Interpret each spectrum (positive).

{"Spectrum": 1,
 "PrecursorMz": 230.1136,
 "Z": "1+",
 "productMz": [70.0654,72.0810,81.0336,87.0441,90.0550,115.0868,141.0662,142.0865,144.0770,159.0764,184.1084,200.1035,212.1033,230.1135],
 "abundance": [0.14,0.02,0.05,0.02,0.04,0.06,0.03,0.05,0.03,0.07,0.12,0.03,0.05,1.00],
 "ion": ["C4H8N+","C4H10N+","C5H5O+","C4H7O2+","C3H8NO2+","C5H11N2O+","C6H9N2O2+ loss of C3H7NO2","C7H12NO2+ loss of C2H4N2O2","C5H10N3O2+ loss of C4H6O2","C6H11N2O3+ loss of C3H5NO","C8H14N3O2+ loss of CH2O2","C8H14N3O3+ loss of CH2O","C9H14N3O3+ loss of H2O","precursor"]}
Assignment: Likely formula C9H15N3O4 ([M+H]+, ion C9H16N3O4+). Confidence 0.73. It comes off at 23 s.

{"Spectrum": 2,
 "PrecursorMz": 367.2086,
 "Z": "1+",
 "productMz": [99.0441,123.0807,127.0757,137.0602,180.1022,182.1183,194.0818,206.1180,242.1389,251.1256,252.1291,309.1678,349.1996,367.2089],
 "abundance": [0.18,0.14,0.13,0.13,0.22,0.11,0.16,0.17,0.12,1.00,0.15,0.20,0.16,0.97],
 "ion": ["C5H7O2+","C8H11O+","C7H11O2+","C8H9O2+","","","","","","C12H20NaO4+","","C15H26NaO5+ loss of C3H6O","C18H30NaO5+ loss of H2O","precursor"]}
Assignment: Likely formula C18H32O6 ([M+Na]+, ion C18H32NaO6+). Another ion of the same compound would help confirm this. Confidence 0.91. It comes off at 193 s.

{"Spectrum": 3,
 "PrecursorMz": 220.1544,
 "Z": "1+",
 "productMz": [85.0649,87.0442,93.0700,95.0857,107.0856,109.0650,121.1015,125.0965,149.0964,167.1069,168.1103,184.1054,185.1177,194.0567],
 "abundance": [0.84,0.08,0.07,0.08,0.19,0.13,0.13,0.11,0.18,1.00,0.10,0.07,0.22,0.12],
 "ion": ["C5H9O+","C4H7O2+","C7H9+","C7H11+","C8H11+","C7H9O+","C9H13+ loss of CH9NO4","C8H13O+ loss of C2H9NO3","C10H13O+ loss of H9NO3","C10H15O2+ loss of 2 H2O + NH3","","","C10H17O3+ loss of H2O + NH3",""]}
Assignment: Likely formula C10H18O4 ([M+NH4]+, ion C10H22NO4+). Confidence 0.98. It comes off at 88 s.

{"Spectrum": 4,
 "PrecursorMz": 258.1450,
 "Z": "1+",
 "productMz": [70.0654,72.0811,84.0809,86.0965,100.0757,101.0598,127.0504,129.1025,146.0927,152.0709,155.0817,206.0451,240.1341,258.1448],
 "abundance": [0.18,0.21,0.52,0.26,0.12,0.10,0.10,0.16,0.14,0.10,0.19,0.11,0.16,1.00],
 "ion": ["C4H8N+","C4H10N+","C5H10N+","C5H12N+","C5H10NO+","C5H9O2+","C5H7N2O2+","C6H13N2O+","C5H12N3O2+","C8H10NO2+","C7H11N2O2+","","C11H18N3O3+ loss of H2O","precursor"]}
Assignment: Likely formula C11H19N3O4 ([M+H]+, ion C11H20N3O4+). Class: Carboxylic acids and derivatives. Confidence 0.87. It comes off at 27 s.

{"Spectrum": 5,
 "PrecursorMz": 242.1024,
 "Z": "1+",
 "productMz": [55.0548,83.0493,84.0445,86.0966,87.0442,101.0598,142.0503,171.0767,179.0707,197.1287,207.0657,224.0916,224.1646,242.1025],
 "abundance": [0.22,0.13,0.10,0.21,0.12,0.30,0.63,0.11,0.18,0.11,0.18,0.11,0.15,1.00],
 "ion": ["C4H7+","C5H7O+","C4H6NO+","C5H12N+","C4H7O2+","C5H9O2+","C6H8NO3+","","C10H11O3+ loss of CH5NO2","","C11H11O4+ loss of H2O + NH3","C11H14NO4+ loss of H2O","","precursor"]}
Assignment: Likely formula C11H15NO5 ([M+H]+, ion C11H16NO5+). Confidence 0.81. It comes off at 48 s.

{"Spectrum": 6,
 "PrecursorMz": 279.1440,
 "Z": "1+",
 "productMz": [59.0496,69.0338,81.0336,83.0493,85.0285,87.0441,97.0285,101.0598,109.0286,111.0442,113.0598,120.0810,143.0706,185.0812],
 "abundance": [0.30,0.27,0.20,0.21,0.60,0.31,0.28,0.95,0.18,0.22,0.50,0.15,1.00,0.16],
 "ion": ["C3H7O+","C4H5O+","C5H5O+","C5H7O+","C4H5O2+","C4H7O2+","C5H5O2+","C5H9O2+","C6H5O2+","C6H7O2+","C6H9O2+","","C7H11O3+","C9H13O4+ loss of C3H10O3"]}
Assignment: Ion C12H23O7+; neutral C12H22O7, RDBE 2; structure open. It comes off at 26 s.

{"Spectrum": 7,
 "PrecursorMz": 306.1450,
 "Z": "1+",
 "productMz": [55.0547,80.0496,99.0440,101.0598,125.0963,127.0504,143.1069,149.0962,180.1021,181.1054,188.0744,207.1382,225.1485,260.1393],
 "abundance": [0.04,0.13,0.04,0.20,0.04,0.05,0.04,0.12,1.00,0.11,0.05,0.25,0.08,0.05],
 "ion": ["C4H7+","C5H6N+","C5H7O2+","C5H9O2+","C8H13O+","C5H7N2O2+","C8H15O2+","C10H13O+","C10H14NO2+","","","C13H19O2+ loss of C2HN3O2","","C14H18N3O2+ loss of CH2O2"]}
Assignment: Ion formula probably C15H20N3O4+. Confidence 0.59. It comes off at 142 s.
Candidates for C15H19N3O4 [M+H]+, with the chance of each: Cc1cn(C2CC(Cn3cccc3)C(CO)O2)c(=O)[nH]c1=O (in silico): 0.12; other: 0.88

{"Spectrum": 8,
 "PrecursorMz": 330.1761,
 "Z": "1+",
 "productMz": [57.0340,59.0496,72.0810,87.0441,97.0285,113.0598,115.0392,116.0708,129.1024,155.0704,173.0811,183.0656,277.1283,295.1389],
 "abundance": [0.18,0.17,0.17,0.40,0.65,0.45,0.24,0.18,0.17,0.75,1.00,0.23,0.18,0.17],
 "ion": ["C3H5O+","C3H7O+","","C4H7O2+","C5H5O2+","C6H9O2+","C5H7O3+","","","C8H11O3+","C8H13O4+","C9H11O4+","C12H21O7+ loss of 2 H2O + NH3","C12H23O8+ loss of H2O + NH3"]}
Assignment: Likely formula C12H24O9 ([M+NH4]+, ion C12H28NO9+). Confidence 0.94. It comes off at 25 s.

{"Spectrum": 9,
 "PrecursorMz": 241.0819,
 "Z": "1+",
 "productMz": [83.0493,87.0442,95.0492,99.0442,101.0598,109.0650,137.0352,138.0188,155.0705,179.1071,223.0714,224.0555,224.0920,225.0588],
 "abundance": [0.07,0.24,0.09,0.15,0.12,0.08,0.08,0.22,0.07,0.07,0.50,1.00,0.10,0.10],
 "ion": ["C5H7O+","C4H7O2+","C6H7O+","C5H7O2+","C5H9O2+","C7H9O+","C6H5N2O2+","C6H4NO3+","C8H11O3+ loss of C2H2N2O2","","C10H11N2O4+ loss of H2O","C10H10NO5+ loss of NH3","",""]}
Assignment: Ion formula C10H13N2O5+; adduct and structure open. Confidence 0.99. It comes off at 97 s.

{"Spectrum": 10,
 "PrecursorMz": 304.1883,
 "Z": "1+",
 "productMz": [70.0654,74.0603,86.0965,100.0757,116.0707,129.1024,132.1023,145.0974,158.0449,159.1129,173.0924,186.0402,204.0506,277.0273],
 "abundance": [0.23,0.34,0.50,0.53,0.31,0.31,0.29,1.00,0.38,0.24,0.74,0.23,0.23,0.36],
 "ion": ["C4H8N+","C3H8NO+","C5H12N+","C5H10NO+","C5H10NO2+","C6H13N2O+","C6H14NO2+","C6H13N2O2+","C6H8NO4+","C7H15N2O2+","C7H13N2O3+","","",""]}
Assignment: Likely formula C13H25N3O5 ([M+H]+, ion C13H26N3O5+). Confidence 0.94. It comes off at 64 s.
Candidates for C13H25N3O5 [M+H]+, with the chance of each: Thr-Ala-Ile, CCC(C)C(NC(=O)C(C)NC(=O)C(N)C(C)O)C(=O)O: 0.08; Thr-Ala-Leu, CC(C)CC(NC(=O)C(C)NC(=O)C(N)C(C)O)C(=O)O: 0.05; Ala-Thr-Ile, CCC(C)C(NC(=O)C(NC(=O)C(C)N)C(C)O)C(=O)O: 0.03; other: 0.84

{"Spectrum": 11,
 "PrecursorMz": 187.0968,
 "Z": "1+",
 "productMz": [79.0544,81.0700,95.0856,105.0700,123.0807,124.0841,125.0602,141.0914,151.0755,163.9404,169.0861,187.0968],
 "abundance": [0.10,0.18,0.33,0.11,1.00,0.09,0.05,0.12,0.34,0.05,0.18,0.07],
 "ion": ["C6H7+","C6H9+","C7H11+ loss of C2H4O4","C8H9+ loss of CH6O4","C8H11O+ loss of CH2O2 + H2O","","","C8H13O2+ loss of CH2O2","C9H11O2+ loss of 2 H2O","","C9H13O3+ loss of H2O","precursor"]}
Assignment: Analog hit: Azelaic acid | O=C(O)CCCCCCCC(=O)O | [M+H]+ | delta -2.0157 | -H2. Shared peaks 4, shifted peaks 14. So [M+H]+ of C9H14O4. The scaffold is a hypothesis. It comes off at 100 s.

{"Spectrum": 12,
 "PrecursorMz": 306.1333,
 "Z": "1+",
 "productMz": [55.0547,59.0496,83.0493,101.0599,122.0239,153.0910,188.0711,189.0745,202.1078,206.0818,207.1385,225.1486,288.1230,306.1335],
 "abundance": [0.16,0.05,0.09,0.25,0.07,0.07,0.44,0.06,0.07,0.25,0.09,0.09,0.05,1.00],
 "ion": ["C4H7+","C3H7O+","C5H7O+","C5H9O2+","C6H4NO2+","C9H13O2+","C11H10NO2+","","C9H16NO4+","C11H12NO3+","C13H19O2+ loss of C3HNO3","","C16H18NO4+ loss of H2O","precursor"]}
Assignment: Ion formula probably C16H20NO5+. Confidence 0.74. It comes off at 90 s.

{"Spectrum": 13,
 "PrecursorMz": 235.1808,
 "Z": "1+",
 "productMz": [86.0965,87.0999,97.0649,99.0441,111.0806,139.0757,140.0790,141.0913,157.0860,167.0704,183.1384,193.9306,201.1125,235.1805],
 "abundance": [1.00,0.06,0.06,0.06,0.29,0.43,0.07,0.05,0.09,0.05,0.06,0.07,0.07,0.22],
 "ion": ["C5H12N+","","C6H9O+","","C7H11O+","","","","","","","","","precursor"]}
Assignment: Likely formula C14H22N2O ([M+H]+, ion C14H23N2O+). Confidence 0.92. It comes off at 138 s.

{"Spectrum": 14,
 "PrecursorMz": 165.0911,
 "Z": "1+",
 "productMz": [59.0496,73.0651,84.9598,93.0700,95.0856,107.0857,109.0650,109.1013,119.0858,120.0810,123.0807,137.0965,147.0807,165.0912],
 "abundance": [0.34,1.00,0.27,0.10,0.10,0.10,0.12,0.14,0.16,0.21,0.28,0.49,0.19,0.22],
 "ion": ["C3H7O+","C4H9O+ loss of C6H4O","","C7H9+ loss of C3H4O2","C7H11+ loss of C3H2O2","C8H11+ loss of C2H2O2","C7H9O+ loss of C3H4O","C8H13+ loss of C2O2","C9H11+ loss of CH2O2","","C8H11O+ loss of C2H2O","C9H13O+ loss of CO","C10H11O+ loss of H2O","precursor"]}
Assignment: Formula only (level 4): ion C10H13O2+; adduct uncertain. It comes off at 104 s.

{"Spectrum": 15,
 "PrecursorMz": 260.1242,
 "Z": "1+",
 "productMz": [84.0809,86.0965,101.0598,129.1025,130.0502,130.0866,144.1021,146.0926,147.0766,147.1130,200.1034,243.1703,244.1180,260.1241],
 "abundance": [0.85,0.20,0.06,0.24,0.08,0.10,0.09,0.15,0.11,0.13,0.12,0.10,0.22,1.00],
 "ion": ["C5H10N+","C5H12N+","C5H9O2+","C6H13N2O+","C5H8NO3+","C6H12NO2+","C7H14NO2+","C5H12N3O2+","C5H11N2O3+","C6H15N2O2+","C8H14N3O3+ loss of C2H4O2","","","precursor"]}
Assignment: Likely formula C10H17N3O5 ([M+H]+, ion C10H18N3O5+). Class: Carboxylic acids and derivatives. Confidence 0.97. It comes off at 20 s.

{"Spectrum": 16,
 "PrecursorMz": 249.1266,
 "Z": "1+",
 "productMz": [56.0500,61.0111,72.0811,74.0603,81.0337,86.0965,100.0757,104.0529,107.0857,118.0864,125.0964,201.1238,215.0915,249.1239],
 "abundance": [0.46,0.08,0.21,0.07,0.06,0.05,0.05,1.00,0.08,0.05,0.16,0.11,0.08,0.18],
 "ion": ["C3H6N+","C2H5S+","C4H10N+","C3H8NO+","","C5H12N+","","C4H10NS+","","C5H12NO2+","","C9H17N2O3+ loss of CH4S","",""]}
Assignment: [M+H]+ of C10H20N2O3S. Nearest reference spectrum met-val, CSCCC(N)C(=O)NC(C(=O)O)C(C)C; the fit is partial, so an isomer is as likely. It comes off at 37 s.

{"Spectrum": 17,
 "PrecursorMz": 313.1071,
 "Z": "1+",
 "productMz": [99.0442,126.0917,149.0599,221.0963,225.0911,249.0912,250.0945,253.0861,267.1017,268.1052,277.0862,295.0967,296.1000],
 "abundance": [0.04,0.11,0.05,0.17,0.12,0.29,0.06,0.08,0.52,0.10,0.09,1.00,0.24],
 "ion": ["C5H7O2+","","C9H9O2+","C16H13O+ loss of C2H4O4","C15H13O2+ loss of C3H4O3","C17H13O2+ loss of CH2O2 + H2O","","C16H13O3+ loss of C2H4O2","C17H15O3+ loss of CH2O2","","C18H13O3+ loss of 2 H2O","C18H15O4+ loss of H2O",""]}
Assignment: Ion formula C18H17O5+; adduct and structure open. Confidence 1.00. It comes off at 189 s.

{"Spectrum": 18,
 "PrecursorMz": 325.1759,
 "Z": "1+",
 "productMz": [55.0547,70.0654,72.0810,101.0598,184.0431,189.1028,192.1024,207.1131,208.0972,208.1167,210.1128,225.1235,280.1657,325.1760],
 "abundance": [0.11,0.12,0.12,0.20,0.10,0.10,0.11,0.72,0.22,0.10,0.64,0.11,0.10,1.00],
 "ion": ["C4H7+","C4H8N+","C4H10N+","C5H9O2+","","C11H13N2O+","C11H14NO2+","C11H15N2O2+","C11H14NO3+","","C11H16NO3+","C11H17N2O3+","","precursor"]}
Assignment: Ion formula probably C16H25N2O5+. Another ion of the same compound would help confirm this. Confidence 0.84. It comes off at 129 s.

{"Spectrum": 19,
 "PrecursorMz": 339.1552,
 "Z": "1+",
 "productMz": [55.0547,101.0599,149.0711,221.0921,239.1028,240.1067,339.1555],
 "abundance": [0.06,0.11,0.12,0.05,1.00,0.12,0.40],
 "ion": ["C4H7+","C5H9O2+","C8H9N2O+","C11H13N2O3+","C11H15N2O4+","","precursor"]}
Assignment: Best formula C16H22N2O6 as [M+H]+; not identified further. It comes off at 117 s.

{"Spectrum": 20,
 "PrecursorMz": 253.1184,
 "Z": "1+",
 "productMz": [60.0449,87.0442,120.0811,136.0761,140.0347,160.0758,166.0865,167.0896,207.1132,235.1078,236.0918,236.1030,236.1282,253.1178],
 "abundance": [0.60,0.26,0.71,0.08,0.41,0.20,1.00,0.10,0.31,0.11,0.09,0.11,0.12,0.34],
 "ion": ["C2H6NO+","","C8H10N+","C8H10NO+","","","C9H12NO2+ loss of C3H5NO2","","C11H15N2O2+ loss of CH2O2","C12H15N2O3+ loss of H2O","","","","precursor"]}
Assignment: [M+H]+ of C12H16N2O4. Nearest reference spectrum Ser-phe, NC(CO)C(=O)NC(Cc1ccccc1)C(=O)O; the fit is partial, so an isomer is as likely. It comes off at 50 s.

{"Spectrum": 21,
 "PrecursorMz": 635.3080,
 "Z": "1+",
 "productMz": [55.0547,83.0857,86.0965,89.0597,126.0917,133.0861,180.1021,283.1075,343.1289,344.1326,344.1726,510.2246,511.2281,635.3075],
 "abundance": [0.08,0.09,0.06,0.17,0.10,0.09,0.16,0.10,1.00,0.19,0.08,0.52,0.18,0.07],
 "ion": ["C4H7+","C6H11+","C5H12N+","","C7H12NO+","","C10H14NO2+","C16H15N2O3+","C18H19N2O5+","","","C27H32N3O7+","","precursor"]}
Assignment: Likely formula C34H42N4O8 ([M+H]+, ion C34H43N4O8+). Class: Tetrapyrroles and derivatives. Confidence 0.96. It comes off at 200 s.

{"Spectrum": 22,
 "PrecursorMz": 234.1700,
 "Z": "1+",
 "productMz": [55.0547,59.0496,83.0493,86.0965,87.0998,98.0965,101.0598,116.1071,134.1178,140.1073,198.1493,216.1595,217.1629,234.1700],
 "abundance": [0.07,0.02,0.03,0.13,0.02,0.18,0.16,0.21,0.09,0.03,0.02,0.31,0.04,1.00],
 "ion": ["C4H7+","C3H7O+","C5H7O+","C5H12N+","","C6H12N+","C5H9O2+","C6H14NO+","C6H16NO2+","C8H14NO+ loss of C3H10O3","C11H20NO2+ loss of 2 H2O","C11H22NO3+ loss of H2O","","precursor"]}
Assignment: Likely formula C11H23NO4 ([M+H]+, ion C11H24NO4+). Confidence 0.98. It comes off at 21 s.
Candidates for C11H23NO4 [M+H]+, with the chance of each: CC(O)CN(CCCCC(=O)O)CC(C)O (in silico): 0.11; other: 0.89

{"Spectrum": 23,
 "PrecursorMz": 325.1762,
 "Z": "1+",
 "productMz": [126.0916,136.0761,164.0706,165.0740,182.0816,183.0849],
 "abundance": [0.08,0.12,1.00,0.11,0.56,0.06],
 "ion": ["C7H12NO+","C8H10NO+","C9H10NO2+","","C9H12NO3+",""]}
Assignment: Ion formula probably C16H25N2O5+. Another ion of the same compound would help confirm this. Confidence 0.56. It comes off at 160 s.

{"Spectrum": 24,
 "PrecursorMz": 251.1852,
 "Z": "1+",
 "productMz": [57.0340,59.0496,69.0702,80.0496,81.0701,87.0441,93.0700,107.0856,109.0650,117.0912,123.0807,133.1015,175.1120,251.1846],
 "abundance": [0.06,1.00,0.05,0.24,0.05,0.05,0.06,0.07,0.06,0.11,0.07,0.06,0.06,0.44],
 "ion": ["C3H5O+","C3H7O+","C5H9+","","C6H9+","C4H7O2+","C7H9+","C8H11+","C7H9O+","C6H13O2+","C8H11O+","C10H13+","","precursor"]}
Assignment: Likely formula C12H26O5 ([M+H]+, ion C12H27O5+). Class: Organooxygen compounds. Confidence 0.94. It comes off at 167 s.
Candidates for C12H26O5 [M+H]+, with the chance of each: Tetrapropylene glycol, CC(O)COC(C)COC(C)COC(C)CO: 0.48; CC(O)COCC(C)OC(C)COCC(C)O: 0.05; 1-[2-[2-(2-hydroxypropoxy)propoxy]propoxy]propan-2-ol, CC(O)COCC(C)OCC(C)OCC(C)O: 0.04; CC(O)COC(C)COCC(C)OCC(C)O: 0.04; other: 0.39

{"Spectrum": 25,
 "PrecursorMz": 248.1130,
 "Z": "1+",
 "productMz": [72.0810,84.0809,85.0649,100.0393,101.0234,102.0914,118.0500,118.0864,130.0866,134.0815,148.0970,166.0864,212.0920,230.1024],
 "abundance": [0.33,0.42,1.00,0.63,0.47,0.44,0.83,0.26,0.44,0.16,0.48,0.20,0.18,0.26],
 "ion": ["C4H10N+","C5H10N+","C5H9O+","C4H6NO2+","C4H5O3+","C5H12NO+","C4H8NO3+","C5H12NO2+","C6H12NO2+","C5H12NO3+","C6H14NO3+","C9H12NO2+ loss of CH6O4","C10H14NO4+ loss of 2 H2O","C10H16NO5+ loss of H2O"]}
Assignment: Likely formula C10H17NO6 ([M+H]+, ion C10H18NO6+). Confidence 1.00. It comes off at 28 s.

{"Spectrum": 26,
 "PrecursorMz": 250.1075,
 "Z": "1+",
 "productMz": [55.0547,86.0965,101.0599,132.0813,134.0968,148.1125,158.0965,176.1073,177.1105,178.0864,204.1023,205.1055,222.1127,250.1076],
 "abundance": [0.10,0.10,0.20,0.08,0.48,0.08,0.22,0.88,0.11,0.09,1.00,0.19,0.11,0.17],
 "ion": ["C4H7+","C5H12N+","C5H9O2+","C9H10N+","C9H12N+","C10H14N+","C11H12N+ loss of C2H4O4","C11H14NO+ loss of C2H2O3","","C10H12NO2+ loss of C3H4O2","C12H14NO2+ loss of CH2O2","","C12H16NO3+ loss of CO","precursor"]}
Assignment: Ion formula C13H16NO4+; adduct and structure open. Confidence 1.00. It comes off at 68 s.

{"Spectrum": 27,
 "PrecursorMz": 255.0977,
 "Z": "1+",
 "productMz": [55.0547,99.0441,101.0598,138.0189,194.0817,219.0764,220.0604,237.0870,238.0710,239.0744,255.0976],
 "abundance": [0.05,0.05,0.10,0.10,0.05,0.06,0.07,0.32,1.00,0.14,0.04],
 "ion": ["C4H7+","C5H7O2+","C5H9O2+","C6H4NO3+","C10H12NO3+ loss of CH3NO2","C11H11N2O3+ loss of 2 H2O","C11H10NO4+ loss of H2O + NH3","C11H13N2O4+ loss of H2O","C11H12NO5+ loss of NH3","","precursor"]}
Assignment: Ion formula C11H15N2O5+; adduct and structure open. Confidence 1.00. It comes off at 136 s.

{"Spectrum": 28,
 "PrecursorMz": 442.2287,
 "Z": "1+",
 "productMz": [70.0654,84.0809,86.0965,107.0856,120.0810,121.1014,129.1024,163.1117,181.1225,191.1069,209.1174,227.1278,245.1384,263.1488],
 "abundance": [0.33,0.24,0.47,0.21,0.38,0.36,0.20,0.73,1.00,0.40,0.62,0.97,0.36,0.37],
 "ion": ["","","","C8H11+","","C9H13+","","C11H15O+","C11H17O2+","C12H15O2+","C12H17O3+","C12H19O4+","C12H21O5+","C12H23O6+"]}
Assignment: Ion formula C18H36NO11+; adduct and structure open. Confidence 0.99. It comes off at 151 s.

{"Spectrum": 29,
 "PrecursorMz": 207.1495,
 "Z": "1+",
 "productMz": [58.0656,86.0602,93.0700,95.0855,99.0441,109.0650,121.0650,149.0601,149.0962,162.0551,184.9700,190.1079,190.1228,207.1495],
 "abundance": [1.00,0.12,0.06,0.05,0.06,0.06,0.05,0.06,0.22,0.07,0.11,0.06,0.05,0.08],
 "ion": ["C3H8N+","C4H8NO+","C7H9+","C7H11+","","C7H9O+ loss of C5H10N2","C8H9O+ loss of C4H10N2","","C10H13O+ loss of C2H6N2","","","","C12H16NO+ loss of NH3","precursor"]}
Assignment: Likely formula C12H18N2O ([M+H]+, ion C12H19N2O+). Confidence 0.97. It comes off at 98 s.

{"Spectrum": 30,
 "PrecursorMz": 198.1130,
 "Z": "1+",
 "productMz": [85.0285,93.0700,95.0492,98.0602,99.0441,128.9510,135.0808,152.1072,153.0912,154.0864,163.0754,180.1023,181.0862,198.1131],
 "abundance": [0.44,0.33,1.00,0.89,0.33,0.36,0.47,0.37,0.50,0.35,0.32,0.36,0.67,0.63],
 "ion": ["C4H5O2+","C7H9+","C6H7O+","C5H8NO+","C5H7O2+ loss of C5H9NO","","C9H11O+ loss of CH5NO2","C9H14NO+ loss of CH2O2","C9H13O2+ loss of CH3NO","C8H12NO2+ loss of C2H4O","C10H11O2+ loss of H2O + NH3","C10H14NO2+ loss of H2O","C10H13O3+ loss of NH3","precursor"]}
Assignment: The ion is best explained as C10H16NO3+. It comes off at 84 s.

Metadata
Source: Homo sapiens
Mass spectrometer: Q Exactive
Study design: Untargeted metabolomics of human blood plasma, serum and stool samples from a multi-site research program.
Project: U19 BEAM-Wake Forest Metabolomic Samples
Keywords: Serum, Plasma, Fecal
